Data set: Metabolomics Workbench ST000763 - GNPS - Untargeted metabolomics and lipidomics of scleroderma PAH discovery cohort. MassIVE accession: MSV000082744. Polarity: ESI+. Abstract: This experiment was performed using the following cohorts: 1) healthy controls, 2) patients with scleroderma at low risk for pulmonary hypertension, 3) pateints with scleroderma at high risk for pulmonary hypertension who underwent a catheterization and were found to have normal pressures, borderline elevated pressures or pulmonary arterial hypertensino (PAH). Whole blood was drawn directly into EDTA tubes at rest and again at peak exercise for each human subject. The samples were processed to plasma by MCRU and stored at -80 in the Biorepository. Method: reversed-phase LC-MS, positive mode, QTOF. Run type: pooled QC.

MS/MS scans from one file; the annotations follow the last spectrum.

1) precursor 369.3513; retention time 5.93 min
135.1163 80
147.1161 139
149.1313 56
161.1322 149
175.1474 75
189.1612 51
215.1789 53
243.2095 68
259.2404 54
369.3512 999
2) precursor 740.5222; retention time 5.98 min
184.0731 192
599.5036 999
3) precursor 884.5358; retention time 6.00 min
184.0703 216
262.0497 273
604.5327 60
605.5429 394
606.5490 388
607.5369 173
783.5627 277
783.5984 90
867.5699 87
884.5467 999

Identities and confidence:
1 (369.3513): The ion is C27H45+. Class: Steroids and steroid derivatives. (p = 1.00).
Peak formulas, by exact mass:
369.3512 = C27H45+ (precursor)
243.2095 = C18H27+ (C9H18 lost)
215.1789 = C16H23+ (C11H22 lost)
175.1474 = C13H19+ (C14H26 lost)
161.1322 = C12H17+
147.1161 = C11H15+
135.1163 = C10H15+
2 (740.5222): The ion is C41H75NO8P+. Class: Glycerophospholipids. (p = 1.00).
Peak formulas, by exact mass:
599.5036 = C39H67O4+ (C2H8NO4P lost)
184.0731 = C5H15NO4P+
3 (884.5358): No confident match or formula.
